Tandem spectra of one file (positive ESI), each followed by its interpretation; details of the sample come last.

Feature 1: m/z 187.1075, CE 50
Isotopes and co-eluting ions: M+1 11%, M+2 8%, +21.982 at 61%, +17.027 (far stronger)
[42.934,0.07]; [70.065,0.58] <C4H8N+ loss of C4H7NO3>;
[84.081,1.00] <C5H10N+ loss of C3H5NO3>; [119.156,0.08];
[128.866,0.08]; [130.086,0.08] <C6H12NO2+ loss of C2H3NO>;
[130.105,0.07]; [130.955,0.09];
[187.107,0.10] <precursor>
Call: Composition C8H15N2O3+; not identified further. Class: Carboxylic acids and derivatives. Confidence 1.00. Retention time: 858 s.

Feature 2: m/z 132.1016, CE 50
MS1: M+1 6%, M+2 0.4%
[41.038,0.05] <C3H5+ loss of C3H9NO2>; [43.054,0.04] <C3H7+ loss of C3H7NO2>;
[44.049,0.16] <C2H6N+ loss of C4H8O2>; [56.049,0.04];
[57.033,0.14]; [57.933,0.01];
[58.029,0.04]; [58.065,0.03];
[68.049,0.04]; [69.070,0.07] <C5H9+ loss of CH5NO2>;
[84.044,0.03]; [86.060,0.05];
[86.096,1.00] <C5H12N+ loss of CH2O2>; [87.026,0.01];
[114.054,0.01]; [132.102,0.03] <precursor>
Call: C6H13NO2, [M+H]+: Leucine or an isomer (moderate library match). CC(C)CC(N)C(=O)O Alternative with the same formula: Norleucine (CCCCC(N)C(=O)O). Retention time: 859 s.

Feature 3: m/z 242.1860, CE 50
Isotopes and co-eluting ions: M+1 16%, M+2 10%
[64.019,0.18] <C4H2N+ loss of C8H22N2O2>; [69.070,0.17] <C5H9+ loss of C7H15N3O2>;
[71.886,0.16]; [84.081,1.00] <C5H10N+ loss of C7H14N2O2>;
[85.039,0.26] <C3H5N2O+ loss of C9H19NO>; [86.096,0.65] <C5H12N+ loss of C7H12N2O2>;
[112.076,0.35] <C6H10NO+ loss of C6H14N2O>; [113.034,0.17] <C4H5N2O2+ loss of C8H19N>;
[141.102,0.57] <C7H13N2O+ loss of C5H11NO>; [152.143,0.23] <C10H18N+ loss of C2H6N2O2>;
[197.166,0.19]; [225.159,0.87] <C12H21N2O2+ loss of NH3>;
[242.183,0.18] <precursor>
Call: Ion C12H24N3O2+, likely [M+H]+ of C12H23N3O2; structure open. Confidence 0.73. Retention time: 857 s.
Chance of each structure for C12H23N3O2 [M+H]+: 0.34 3-(4-aminobutyl)-6-(2-methylpropyl)piperazine-2,5-dione, CC(C)CC1NC(=O)C(CCCCN)NC1=O; 0.12 3-(4-aminobutyl)-6-[(2S)-butan-2-yl]piperazine-2,5-dione, CCC(C)C1NC(=O)C(CCCCN)NC1=O (in silico); 0.54 not listed

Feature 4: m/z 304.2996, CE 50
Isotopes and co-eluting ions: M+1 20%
[55.892,0.03]; [58.065,0.27] <C3H8N+>;
[70.065,0.09] <C4H8N+>; [84.044,0.03];
[91.054,1.00] <C7H7+>; [134.868,0.03];
[212.237,0.21] <C14H30N+ loss of C7H8>; [304.301,0.24] <precursor>
Call: Composition C21H38N+; not identified further. Confidence 1.00. Retention time: 858 s.

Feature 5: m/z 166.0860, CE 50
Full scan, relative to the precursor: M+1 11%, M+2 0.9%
[70.065,0.01]; [79.054,0.02] <C6H7+ loss of C3H5NO2>;
[91.054,0.02] <C7H7+ loss of C2H5NO2>; [93.070,0.02] <C7H9+ loss of C2H3NO2>;
[103.054,0.16] <C8H7+ loss of CH5NO2>; [107.049,0.03] <C7H7O+ loss of C2H5NO>;
[120.081,1.00] <C8H10N+ loss of CH2O2>; [131.049,0.02] <C9H7O+ loss of H2O + NH3>
Call: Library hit: Phenylalanine; C9H11NO2; [M+H]+; NC(Cc1ccccc1)C(=O)O. Retention time: 858 s.

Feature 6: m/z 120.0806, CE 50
[42.034,0.02]; [56.049,0.12] <C3H6N+ loss of C5H4>;
[74.060,0.10]; [77.038,0.03] <C6H5+ loss of C2H5N>;
[91.054,0.05] <C7H7+ loss of CH3N>; [93.070,0.10] <C7H9+ loss of HCN>;
[95.049,0.01]; [102.054,0.01];
[103.054,0.53] <C8H7+ loss of NH3>; [118.066,0.01];
[120.081,1.00] <precursor>
Call: Composition C8H10N+; not identified further. Possibly formed in the source. Confidence 1.00. Retention time: 858 s.

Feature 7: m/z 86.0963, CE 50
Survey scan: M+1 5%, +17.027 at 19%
[41.038,0.03] <C3H5+ loss of C2H7N>; [43.054,0.02] <C3H7+ loss of C2H5N>;
[44.049,0.07] <C2H6N+ loss of C3H6>; [69.070,0.07] <C5H9+ loss of NH3>;
[86.096,1.00] <precursor>
Call: Composition C5H12N+; not identified further. Possibly formed in the source. Confidence 1.00. Retention time: 857 s.

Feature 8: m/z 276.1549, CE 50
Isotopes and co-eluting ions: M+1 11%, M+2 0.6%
[56.049,0.08] <C3H6N+>; [65.025,0.02];
[70.065,0.05] <C4H8N+>; [84.044,0.40] <C4H6NO+ loss of C7H16N2O4>;
[84.081,1.00] <C5H10N+ loss of C6H12N2O5>; [85.048,0.20];
[85.084,0.67]; [102.055,0.08] <C4H8NO2+ loss of C7H14N2O3>;
[103.059,0.05]; [129.102,0.23] <C6H13N2O+ loss of C5H9NO4>;
[130.087,0.19] <C6H12NO2+ loss of C5H10N2O3>; [130.106,0.28];
[131.090,0.23]; [147.113,0.09] <C6H15N2O2+ loss of C5H7NO3>;
[148.116,0.12]; [157.097,0.03];
[158.101,0.06]; [196.116,0.03];
[259.148,0.14]
Call: Ion C11H22N3O5+, likely [M+H]+ of C11H21N3O5; structure open. Confidence 1.00. Retention time: 859 s.
Chance of each structure for C11H21N3O5 [M+H]+: 0.23 H-Glu-Lys-OH, NCCCCC(NC(=O)C(N)CCC(=O)O)C(=O)O; 0.20 gamma-Glutamyllysine, NCCCCC(NC(=O)CCC(N)C(=O)O)C(=O)O; 0.06 lysylglutamic acid, NCCCCC(N)C(=O)NC(CCC(=O)O)C(=O)O; 0.51 not listed

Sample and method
Source: Escherichia coli
Mass spectrometer: Thermo Orbitrap Exploris 240
Time: 2 h
Strain: clinical isolate
Material: culture supernatant
Dose: 4x MIC
This injection: timepoint: 2h; treatment: 4MIC CZA - 0MIC TGC
Project: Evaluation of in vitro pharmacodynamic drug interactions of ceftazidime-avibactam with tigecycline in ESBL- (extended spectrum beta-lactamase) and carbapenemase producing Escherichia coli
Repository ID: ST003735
